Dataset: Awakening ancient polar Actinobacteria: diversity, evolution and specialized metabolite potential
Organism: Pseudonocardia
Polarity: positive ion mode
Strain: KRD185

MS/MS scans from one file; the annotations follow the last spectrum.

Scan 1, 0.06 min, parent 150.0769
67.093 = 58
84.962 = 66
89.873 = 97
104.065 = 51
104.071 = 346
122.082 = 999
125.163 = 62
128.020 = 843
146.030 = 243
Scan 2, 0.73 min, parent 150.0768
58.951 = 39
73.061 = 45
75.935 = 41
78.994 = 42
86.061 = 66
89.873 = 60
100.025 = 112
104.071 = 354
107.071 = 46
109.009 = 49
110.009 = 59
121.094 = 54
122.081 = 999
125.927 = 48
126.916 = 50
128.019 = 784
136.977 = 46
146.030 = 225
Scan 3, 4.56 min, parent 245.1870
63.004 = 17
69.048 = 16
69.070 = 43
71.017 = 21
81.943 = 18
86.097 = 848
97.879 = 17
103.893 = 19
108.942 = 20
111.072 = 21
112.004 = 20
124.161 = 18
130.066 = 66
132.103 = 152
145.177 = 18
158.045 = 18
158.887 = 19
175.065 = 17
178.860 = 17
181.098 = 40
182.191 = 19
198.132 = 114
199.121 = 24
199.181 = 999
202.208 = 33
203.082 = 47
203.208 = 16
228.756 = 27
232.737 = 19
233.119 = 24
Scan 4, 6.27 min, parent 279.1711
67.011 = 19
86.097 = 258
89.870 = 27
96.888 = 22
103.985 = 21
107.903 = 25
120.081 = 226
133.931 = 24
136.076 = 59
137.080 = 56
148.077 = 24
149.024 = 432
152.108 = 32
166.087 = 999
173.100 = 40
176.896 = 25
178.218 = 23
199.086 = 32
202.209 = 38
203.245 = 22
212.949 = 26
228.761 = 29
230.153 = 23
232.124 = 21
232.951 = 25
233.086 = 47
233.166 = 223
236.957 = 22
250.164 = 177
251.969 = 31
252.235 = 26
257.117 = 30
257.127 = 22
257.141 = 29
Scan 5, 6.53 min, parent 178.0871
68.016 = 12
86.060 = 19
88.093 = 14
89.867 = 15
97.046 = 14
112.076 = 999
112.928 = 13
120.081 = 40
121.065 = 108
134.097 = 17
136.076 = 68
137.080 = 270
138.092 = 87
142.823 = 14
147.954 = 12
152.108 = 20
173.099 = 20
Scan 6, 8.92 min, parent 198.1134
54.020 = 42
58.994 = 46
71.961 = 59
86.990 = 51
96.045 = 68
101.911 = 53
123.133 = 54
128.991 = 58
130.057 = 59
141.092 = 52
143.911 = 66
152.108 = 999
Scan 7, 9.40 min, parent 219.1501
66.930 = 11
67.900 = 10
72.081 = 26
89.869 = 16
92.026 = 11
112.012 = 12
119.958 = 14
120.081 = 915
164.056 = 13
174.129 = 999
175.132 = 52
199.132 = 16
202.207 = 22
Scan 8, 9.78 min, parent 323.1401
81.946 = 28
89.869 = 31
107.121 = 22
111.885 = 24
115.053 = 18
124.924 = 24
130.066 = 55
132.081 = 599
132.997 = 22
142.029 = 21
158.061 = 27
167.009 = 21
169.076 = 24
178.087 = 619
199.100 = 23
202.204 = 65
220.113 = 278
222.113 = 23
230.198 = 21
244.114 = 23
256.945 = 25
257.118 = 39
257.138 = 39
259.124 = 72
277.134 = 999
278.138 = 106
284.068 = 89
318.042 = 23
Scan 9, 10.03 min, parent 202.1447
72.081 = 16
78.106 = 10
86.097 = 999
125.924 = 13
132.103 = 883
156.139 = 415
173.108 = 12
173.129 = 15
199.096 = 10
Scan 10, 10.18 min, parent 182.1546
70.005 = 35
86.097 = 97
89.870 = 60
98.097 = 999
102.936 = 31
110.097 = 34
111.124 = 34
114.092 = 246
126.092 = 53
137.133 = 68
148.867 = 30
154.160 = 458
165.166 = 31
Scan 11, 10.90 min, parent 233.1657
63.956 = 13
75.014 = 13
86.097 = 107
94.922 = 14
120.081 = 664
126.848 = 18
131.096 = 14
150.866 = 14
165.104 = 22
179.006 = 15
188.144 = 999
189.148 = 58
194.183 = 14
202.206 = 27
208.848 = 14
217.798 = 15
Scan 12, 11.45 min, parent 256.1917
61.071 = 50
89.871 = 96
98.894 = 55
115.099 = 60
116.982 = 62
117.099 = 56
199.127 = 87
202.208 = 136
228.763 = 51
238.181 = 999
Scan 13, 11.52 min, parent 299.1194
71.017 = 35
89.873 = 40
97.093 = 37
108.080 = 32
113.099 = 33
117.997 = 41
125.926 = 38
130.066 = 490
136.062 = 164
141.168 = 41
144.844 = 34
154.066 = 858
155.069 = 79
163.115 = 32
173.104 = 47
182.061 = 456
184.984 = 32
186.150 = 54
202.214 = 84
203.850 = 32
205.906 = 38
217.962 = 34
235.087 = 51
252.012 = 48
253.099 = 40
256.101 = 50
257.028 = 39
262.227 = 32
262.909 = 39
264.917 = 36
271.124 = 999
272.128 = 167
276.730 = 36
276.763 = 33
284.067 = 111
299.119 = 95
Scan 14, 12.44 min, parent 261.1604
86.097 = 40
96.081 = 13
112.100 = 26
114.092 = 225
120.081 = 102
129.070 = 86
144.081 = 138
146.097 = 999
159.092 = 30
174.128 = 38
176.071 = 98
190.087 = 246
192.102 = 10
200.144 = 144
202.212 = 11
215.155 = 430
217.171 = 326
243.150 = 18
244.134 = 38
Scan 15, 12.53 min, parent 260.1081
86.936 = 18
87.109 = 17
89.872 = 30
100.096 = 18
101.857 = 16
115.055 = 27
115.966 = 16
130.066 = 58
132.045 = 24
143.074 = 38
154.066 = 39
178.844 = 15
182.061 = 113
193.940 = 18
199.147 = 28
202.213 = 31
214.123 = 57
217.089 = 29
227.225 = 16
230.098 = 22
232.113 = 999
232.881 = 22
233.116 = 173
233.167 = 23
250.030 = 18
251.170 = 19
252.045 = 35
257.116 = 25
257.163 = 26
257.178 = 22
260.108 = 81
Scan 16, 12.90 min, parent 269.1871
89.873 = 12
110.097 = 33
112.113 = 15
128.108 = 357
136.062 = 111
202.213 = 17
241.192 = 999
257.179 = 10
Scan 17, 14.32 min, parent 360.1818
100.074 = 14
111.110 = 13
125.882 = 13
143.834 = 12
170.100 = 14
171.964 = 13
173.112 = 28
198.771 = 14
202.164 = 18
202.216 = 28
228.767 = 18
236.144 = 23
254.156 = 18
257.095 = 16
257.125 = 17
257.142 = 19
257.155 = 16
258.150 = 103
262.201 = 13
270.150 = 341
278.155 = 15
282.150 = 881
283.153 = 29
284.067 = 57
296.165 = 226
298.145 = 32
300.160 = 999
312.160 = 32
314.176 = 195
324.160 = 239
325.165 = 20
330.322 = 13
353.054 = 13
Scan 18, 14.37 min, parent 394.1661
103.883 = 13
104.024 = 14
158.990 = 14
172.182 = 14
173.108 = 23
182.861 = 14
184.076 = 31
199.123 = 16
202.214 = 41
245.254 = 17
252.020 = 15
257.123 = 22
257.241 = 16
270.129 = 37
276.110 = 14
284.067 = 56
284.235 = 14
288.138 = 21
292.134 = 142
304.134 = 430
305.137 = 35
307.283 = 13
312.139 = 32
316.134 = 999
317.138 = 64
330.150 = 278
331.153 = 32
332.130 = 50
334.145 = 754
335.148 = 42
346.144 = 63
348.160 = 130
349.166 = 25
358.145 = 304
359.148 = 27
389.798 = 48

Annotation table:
1 (150.0769): The ion is C5H12NO4+.
Chance of each structure for C5H11NO4 [M+H]+: 10% N-(2,3,4-trihydroxybutyl)formamide, O=CNCC(O)C(O)CO | 4% O=CON(CCO)CCO (in silico) | 3% N-[1,3-dihydroxy-2-(hydroxymethyl)propan-2-yl]formamide, O=CNC(CO)(CO)CO | 83% not listed
Fragment ions: 104.071 = C4H10NO2+ (CH2O2 lost) | 122.082 = C4H12NO3+ (CO lost)
2 (150.0768): The ion is C5H12NO4+.
Chance of each structure for C5H11NO4 [M+H]+: 9% N-(2,3,4-trihydroxybutyl)formamide, O=CNCC(O)C(O)CO | 4% O=CON(CCO)CCO (in silico) | 3% N-[1,3-dihydroxy-2-(hydroxymethyl)propan-2-yl]formamide, O=CNC(CO)(CO)CO | 84% not listed
Fragment ions: 86.061 = C4H8NO+ (CH2O2 + H2O lost) | 104.071 = C4H10NO2+ (CH2O2 lost) | 107.071 = C4H11O3+ (HNCO lost) | 122.081 = C4H12NO3+ (CO lost)
3 (245.1870): Likely formula C12H24N2O3 ([M+H]+, ion C12H25N2O3+). Likely class: Carboxylic acids and derivatives.
Chance of each structure for C12H24N2O3 [M+H]+: 7% H-Leu-Ile-OH, CCC(C)C(NC(=O)C(N)CC(C)C)C(=O)O | 7% Isoleucylisoleucine, CCC(C)C(N)C(=O)NC(C(=O)O)C(C)CC | 5% Leucylleucine, CC(C)CC(N)C(=O)NC(CC(C)C)C(=O)O | 4% H-Ile-Leu-OH, CCC(C)C(N)C(=O)NC(CC(C)C)C(=O)O | 77% not listed
Fragment ions: 69.070 = C5H9+ | 86.097 = C5H12N+ | 130.066 = C9H8N+ | 132.103 = C6H14NO2+ | 199.181 = C11H23N2O+ (CH2O2 lost)
4 (279.1711): Likely formula C15H22N2O3 ([M+H]+, ion C15H23N2O3+). Likely class: Carboxylic acids and derivatives.
Chance of each structure for C15H22N2O3 [M+H]+: 10% H-Leu-Phe-OH, CC(C)CC(N)C(=O)NC(Cc1ccccc1)C(=O)O | 4% H-Ile-Phe, CCC(C)C(N)C(=O)NC(Cc1ccccc1)C(=O)O | 86% not listed
Fragment ions: 86.097 = C5H12N+ | 120.081 = C8H10N+ | 136.076 = C8H10NO+ | 149.024 = C8H5O3+ | 166.087 = C9H12NO2+ | 233.166 = C14H21N2O+ (CH2O2 lost)
5 (178.0871): The ion is C10H12NO2+.
Fragment ions: 112.076 = C6H10NO+ (C4H2O lost) | 120.081 = C8H10N+ (C2H2O2 lost) | 121.065 = C8H9O+ (C2H3NO lost) | 136.076 = C8H10NO+ (C2H2O lost)
6 (198.1134): The ion is C10H16NO3+. Estimated probability 0.97.
Fragment ions: 96.045 = C5H6NO+ | 141.092 = C8H13O2+ (C2H3NO lost) | 152.108 = C9H14NO+ (CH2O2 lost)
7 (219.1501): The ion is C13H19N2O+. Likely class: Carboxylic acids and derivatives.
Fragment ions: 120.081 = C8H10N+ (C5H9NO lost) | 174.129 = C12H16N+ (CH3NO lost)
8 (323.1401): Likely formula C19H18N2O3 ([M+H]+, ion C19H19N2O3+).
Fragment ions: 130.066 = C9H8N+ | 132.081 = C9H10N+ | 178.087 = C10H12NO2+ | 220.113 = C16H14N+ | 259.124 = C18H15N2+ (CH2O2 + H2O lost) | 277.134 = C18H17N2O+ (CH2O2 lost)
9 (202.1447): Likely formula C10H19NO3 ([M+H]+, ion C10H20NO3+). Likely class: Carboxylic acids and derivatives.
Fragment ions: 86.097 = C5H12N+ | 132.103 = C6H14NO2+ (C4H6O lost) | 156.139 = C9H18NO+ (CH2O2 lost)
10 (182.1546): The ion is C11H20NO+.
Fragment ions: 86.097 = C5H12N+ (C6H8O lost) | 98.097 = C6H12N+ (C5H8O lost) | 114.092 = C6H12NO+ (C5H8 lost) | 126.092 = C7H12NO+ (C4H8 lost) | 137.133 = C10H17+ (CH3NO lost) | 154.160 = C10H20N+ (CO lost)
11 (233.1657): The ion is C14H21N2O+. Likely class: Carboxylic acids and derivatives. Estimated probability 0.99.
Fragment ions: 86.097 = C5H12N+ | 120.081 = C8H10N+ | 188.144 = C13H18N+ (CH3NO lost)
12 (256.1917): The ion is C14H26NO3+.
Fragment ions: 238.181 = C14H24NO2+ (H2O lost)
13 (299.1194): The ion is C20H15N2O+.
Fragment ions: 130.066 = C9H8N+ | 136.062 = C7H8N2O+• | 154.066 = C11H8N+ | 182.061 = C12H8NO+ | 235.087 = C15H11N2O+ (C5H4 lost) | 271.124 = C19H15N2+ (CO lost) | 299.119 = precursor
14 (261.1604): Formula C15H20N2O2 ([M+H]+), rings plus double bonds: 7. No structure assigned.
Fragment ions: 114.092 = C6H12NO+ | 120.081 = C8H10N+ | 129.070 = C10H9+ | 144.081 = C10H10N+ | 146.097 = C10H12N+ | 176.071 = C10H10NO2+ (C5H11N lost) | 190.087 = C11H12NO2+ (C4H9N lost) | 200.144 = C14H18N+ (CH3NO2 lost) | 215.155 = C14H19N2+ (CH2O2 lost) | 217.171 = C14H21N2+ (CO2 lost)
15 (260.1081): The ion is C18H14NO+. Estimated probability 0.99.
Chance of each structure: 8% O=C(C=Cc1ccccc1)c1ccnc2ccccc12 as [M+H]+ (in silico) | 4% 2-hydroxy-N-naphthalen-2-yl-2-phenylacetamide, O=C(Nc1ccc2ccccc2c1)C(O)c1ccccc1 as [M+H-H2O]+ | 88% not listed
Fragment ions: 130.066 = C9H8N+ | 182.061 = C12H8NO+ (C6H6 lost) | 232.113 = C17H14N+ (CO lost) | 260.108 = precursor
16 (269.1871): The ion is C14H25N2O3+.
Fragment ions: 128.108 = C7H14NO+ | 136.062 = C7H8N2O+• | 241.192 = C13H25N2O2+ (CO lost)
17 (360.1818): Likely formula C20H25NO5 ([M+H]+, ion C20H26NO5+).
Fragment ions: 258.150 = C16H20NO2+ | 270.150 = C17H20NO2+ (C3H6O3 lost) | 282.150 = C18H20NO2+ (C2H6O3 lost) | 296.165 = C19H22NO2+ (CH2O2 + H2O lost) | 300.160 = C18H22NO3+ (C2H4O2 lost) | 314.176 = C19H24NO3+ (CH2O2 lost) | 324.160 = C20H22NO3+ (2 H2O lost)
18 (394.1661): Likely formula C23H23NO5 ([M+H]+, ion C23H24NO5+). Estimated probability 0.73.
Fragment ions: 292.134 = C19H18NO2+ | 304.134 = C20H18NO2+ (C3H6O3 lost) | 316.134 = C21H18NO2+ (C2H6O3 lost) | 330.150 = C22H20NO2+ (CH2O2 + H2O lost) | 332.130 = C21H18NO3+ (C2H6O2 lost) | 334.145 = C21H20NO3+ (C2H4O2 lost) | 346.144 = C22H20NO3+ (CH4O2 lost) | 348.160 = C22H22NO3+ (CH2O2 lost) | 358.145 = C23H20NO3+ (2 H2O lost)
